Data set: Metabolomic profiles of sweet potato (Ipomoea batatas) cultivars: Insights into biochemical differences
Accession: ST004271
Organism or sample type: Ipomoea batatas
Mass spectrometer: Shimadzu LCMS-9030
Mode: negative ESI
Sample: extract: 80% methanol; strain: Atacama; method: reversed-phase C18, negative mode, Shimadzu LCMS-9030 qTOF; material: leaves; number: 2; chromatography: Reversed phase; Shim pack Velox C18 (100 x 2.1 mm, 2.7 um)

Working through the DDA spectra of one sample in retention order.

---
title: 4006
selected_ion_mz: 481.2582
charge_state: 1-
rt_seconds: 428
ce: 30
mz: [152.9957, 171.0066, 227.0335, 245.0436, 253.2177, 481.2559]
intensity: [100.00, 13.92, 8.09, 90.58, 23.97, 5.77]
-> Fragments are those of a lysophosphatidylglycerol. Mass fits LPG 16:1, C22H43O9P, as [M-H]-.
Peak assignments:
  152.9957 = C3H6O5P-
  171.0066 = C3H8O6P-
  245.0436 = C6H14O8P-
  253.2177 = C16H29O2-
  481.2559 = precursor

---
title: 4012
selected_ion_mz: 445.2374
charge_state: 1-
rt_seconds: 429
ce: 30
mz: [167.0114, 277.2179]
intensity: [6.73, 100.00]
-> Ion C22H38O7P-, likely [M-H]- of C22H39O7P; structure open. Likely class: Glycerophospholipids. Confidence 0.97.
Peak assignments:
  167.0114 = C4H8O5P-
  277.2179 = C18H29O2-
Possible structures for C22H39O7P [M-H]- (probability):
  CCC=CCC=CCC=CCCCCCCCC(=O)OCC(O)COP(=O)(O)OC (in silico): 0.13
  CCC=CCC=CCC=CCCCCCCCC(=O)OC(CO)COP(=O)(O)OC (in silico): 0.04
  something else: 0.83

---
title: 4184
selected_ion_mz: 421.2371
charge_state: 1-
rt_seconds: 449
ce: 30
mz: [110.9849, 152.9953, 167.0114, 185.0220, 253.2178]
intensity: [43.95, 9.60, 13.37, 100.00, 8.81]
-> Ion C20H38O7P-, likely [M-H]- of C20H39O7P; structure open. Likely class: Glycerophospholipids. Confidence 0.92.
Peak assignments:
  110.9849 = CH4O4P-
  152.9953 = C3H6O5P-
  167.0114 = C4H8O5P-
  185.0220 = C4H10O6P-
  253.2178 = C16H29O2-
Possible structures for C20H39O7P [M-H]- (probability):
  CCCCCCC=CCCCCCCCC(=O)OCC(O)COP(=O)(O)OC (in silico): 0.17
  something else: 0.83

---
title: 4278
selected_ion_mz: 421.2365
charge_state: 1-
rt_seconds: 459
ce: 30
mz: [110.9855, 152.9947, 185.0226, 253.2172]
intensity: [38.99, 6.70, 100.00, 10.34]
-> Ion C20H38O7P-, likely [M-H]- of C20H39O7P; structure open. Likely class: Glycerophospholipids. Confidence 0.92.
Peak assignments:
  110.9855 = CH4O4P-
  152.9947 = C3H6O5P-
  185.0226 = C4H10O6P-
  253.2172 = C16H29O2-
Possible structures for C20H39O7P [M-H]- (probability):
  CCCCCCC=CCCCCCCCC(=O)OCC(O)COP(=O)(O)OC (in silico): 0.17
  something else: 0.83

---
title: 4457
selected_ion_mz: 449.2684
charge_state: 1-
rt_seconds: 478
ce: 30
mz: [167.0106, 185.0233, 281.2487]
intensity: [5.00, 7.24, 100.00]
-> Ion C22H42O7P-, likely [M-H]- of C22H43O7P; structure open. Likely class: Glycerophospholipids. Confidence 0.99.
Peak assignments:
  167.0106 = C4H8O5P-
  281.2487 = C18H33O2-
Possible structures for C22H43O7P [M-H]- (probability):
  CCCCCCCCC=CCCCCCCCC(=O)OCC(O)COP(=O)(O)OC: 0.47
  CCCCCCCCC=CCCCCCCCC(=O)OC(CO)COP(=O)(O)OC: 0.17
  (2-methoxy-3-phosphonooxypropyl) (Z)-octadec-9-enoate, CCCCCCCCC=CCCCCCCCC(=O)OCC(COP(=O)(O)O)OC: 0.04
  something else: 0.32

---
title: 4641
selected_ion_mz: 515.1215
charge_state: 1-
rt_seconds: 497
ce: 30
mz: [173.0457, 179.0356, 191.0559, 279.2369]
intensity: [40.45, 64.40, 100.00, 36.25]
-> Isochlorogenic acid A, O=C(C=Cc1ccc(O)c(O)c1)OC1CC(O)(C(=O)O)CC(OC(=O)C=Cc2ccc(O)c(O)c2)C1O or a close isomer (C25H24O12, [M-H]-). Confidence 0.94.
Peak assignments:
  173.0457 = C7H9O5-
  179.0356 = C9H7O4-
  191.0559 = C7H11O6-
Possible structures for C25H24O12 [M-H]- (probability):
  Isochlorogenic acid A, O=C(C=Cc1ccc(O)c(O)c1)OC1CC(O)(C(=O)O)CC(OC(=O)C=Cc2ccc(O)c(O)c2)C1O: 0.16
  Cynarin, O=C(C=Cc1ccc(O)c(O)c1)OC1CC(OC(=O)C=Cc2ccc(O)c(O)c2)(C(=O)O)CC(O)C1O: 0.16
  3,4-di-O-caffeoylquinic acid, O=C(C=Cc1ccc(O)c(O)c1)OC1CC(O)(C(=O)O)CC(O)C1OC(=O)C=Cc1ccc(O)c(O)c1: 0.13
  O=C(C=Cc1ccc(O)c(O)c1)OC1CC(OC(=O)C=Cc2ccc(O)c(O)c2)C(O)C(O)(C(=O)O)C1: 0.06
  1,4-Dicaffeoylquinic acid, O=C(C=Cc1ccc(O)c(O)c1)OC1C(O)CC(OC(=O)C=Cc2ccc(O)c(O)c2)(C(=O)O)CC1O: 0.05
  something else: 0.44

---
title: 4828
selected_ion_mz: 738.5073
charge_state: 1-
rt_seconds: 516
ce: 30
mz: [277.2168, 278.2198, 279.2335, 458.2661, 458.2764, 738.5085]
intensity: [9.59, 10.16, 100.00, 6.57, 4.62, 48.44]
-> Ion C41H73NO8P-, likely [M-H]- of C41H74NO8P; structure open. Likely class: Glycerophospholipids. Confidence 0.98.
Peak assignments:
  277.2168 = C18H29O2-
  279.2335 = C18H31O2-
  458.2661 = C23H41NO6P-
  738.5085 = precursor

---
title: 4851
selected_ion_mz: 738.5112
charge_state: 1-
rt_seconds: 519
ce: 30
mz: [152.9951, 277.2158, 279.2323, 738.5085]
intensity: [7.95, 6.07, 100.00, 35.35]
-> Ion C41H73NO8P-, likely [M-H]- of C41H74NO8P; structure open. Likely class: Glycerophospholipids. Confidence 0.99.
Peak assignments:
  152.9951 = C3H6O5P-
  279.2323 = C18H31O2-
  738.5085 = precursor

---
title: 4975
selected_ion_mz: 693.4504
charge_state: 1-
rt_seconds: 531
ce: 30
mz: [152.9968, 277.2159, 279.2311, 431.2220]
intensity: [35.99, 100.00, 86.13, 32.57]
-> [M+Na-2H]- of PA 34:2, C37H69O8P. This ion alone may not settle the call. Confidence 0.91.
Peak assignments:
  277.2159 = C18H29O2-
  279.2311 = C16H32NaO2-

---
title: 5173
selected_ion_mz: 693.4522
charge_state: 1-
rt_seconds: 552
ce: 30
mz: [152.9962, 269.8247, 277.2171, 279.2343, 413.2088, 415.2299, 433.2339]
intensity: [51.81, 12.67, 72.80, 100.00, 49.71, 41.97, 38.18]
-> Lipid: PA 18:2_18:3 (C39H67O8P, [M-H]-).
Peak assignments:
  152.9962 = C3H6O5P-
  277.2171 = C18H29O2-
  413.2088 = C21H34O6P-
  433.2339 = C21H38O7P-

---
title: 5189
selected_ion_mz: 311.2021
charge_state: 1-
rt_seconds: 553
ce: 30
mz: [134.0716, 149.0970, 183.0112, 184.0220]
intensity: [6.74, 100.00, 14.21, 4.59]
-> Ion C21H27O2-, likely [M-H]- of C21H28O2; structure open. Likely class: Benzene and substituted derivatives. Confidence 1.00.
Peak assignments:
  149.0970 = C10H13O-
Possible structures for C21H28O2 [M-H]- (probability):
  2-[(3,5-diethyl-2-hydroxyphenyl)methyl]-4,6-diethylphenol, CCc1cc(CC)c(O)c(Cc2cc(CC)cc(CC)c2O)c1: 0.13
  4-tert-butyl-2-[(5-tert-butyl-2-hydroxyphenyl)methyl]phenol, CC(C)(C)c1ccc(O)c(Cc2cc(C(C)(C)C)ccc2O)c1: 0.06
  Cc1ccc(C(C)C)c(O)c1Cc1c(C)ccc(C(C)C)c1O: 0.05
  something else: 0.76

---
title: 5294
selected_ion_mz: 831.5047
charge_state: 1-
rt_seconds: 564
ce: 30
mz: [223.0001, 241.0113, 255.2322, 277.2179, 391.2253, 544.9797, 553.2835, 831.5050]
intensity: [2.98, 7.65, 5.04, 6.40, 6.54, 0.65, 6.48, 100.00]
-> Head-group and chain ions give phosphatidylinositol: PI 16:0_18:3, C43H77O13P, [M-H]-.
Peak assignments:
  223.0001 = C6H8O7P-
  241.0113 = C6H10O8P-
  255.2322 = C16H31O2-
  277.2179 = C18H29O2-
  391.2253 = C19H36O6P-
  831.5050 = precursor

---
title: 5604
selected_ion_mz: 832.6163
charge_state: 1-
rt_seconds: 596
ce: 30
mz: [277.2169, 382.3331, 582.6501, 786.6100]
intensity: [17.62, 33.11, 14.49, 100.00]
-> The ion is C45H86NO12-. Likely class: Fatty Acyls. Confidence 0.92.
Peak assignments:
  277.2169 = C18H29O2-
  382.3331 = C23H44NO3-
  786.6100 = C44H84NO10-

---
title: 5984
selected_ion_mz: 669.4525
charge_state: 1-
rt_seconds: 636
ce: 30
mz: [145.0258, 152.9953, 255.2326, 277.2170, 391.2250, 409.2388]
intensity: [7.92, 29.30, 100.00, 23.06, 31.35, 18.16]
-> PA 16:0_18:3, C37H67O8P, [M-H]-; phosphatidic acid by its class-specific fragments.
Peak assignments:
  152.9953 = C3H6O5P-
  255.2326 = C16H31O2-
  277.2170 = C18H29O2-
  391.2250 = C19H36O6P-

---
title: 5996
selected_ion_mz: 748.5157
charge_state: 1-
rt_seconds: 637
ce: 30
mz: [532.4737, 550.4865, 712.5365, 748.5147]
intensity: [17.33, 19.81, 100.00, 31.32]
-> Ion C40H75ClNO9-, likely [M+Cl]- of C40H75NO9; structure open. Likely class: Sphingolipids. Confidence 0.97.
Peak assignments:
  532.4737 = C34H62NO3-
  712.5365 = C40H74NO9-
  748.5147 = precursor

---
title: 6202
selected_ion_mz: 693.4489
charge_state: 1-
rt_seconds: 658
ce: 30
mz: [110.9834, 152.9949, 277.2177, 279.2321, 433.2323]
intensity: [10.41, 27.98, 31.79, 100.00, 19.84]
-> [M-H]- of PA 18:2_18:3, C39H67O8P (rule-based lipid annotation).
Peak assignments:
  152.9949 = C3H6O5P-
  277.2177 = C18H29O2-
  279.2321 = C18H31O2-

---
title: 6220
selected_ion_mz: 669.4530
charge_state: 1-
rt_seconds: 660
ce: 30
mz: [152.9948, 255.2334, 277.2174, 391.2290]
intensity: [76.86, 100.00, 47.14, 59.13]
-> The ion is C37H66O8P-. Likely class: Glycerophospholipids. Confidence 1.00.
Peak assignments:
  152.9948 = C3H6O5P-
  255.2334 = C16H31O2-
  277.2174 = C18H29O2-
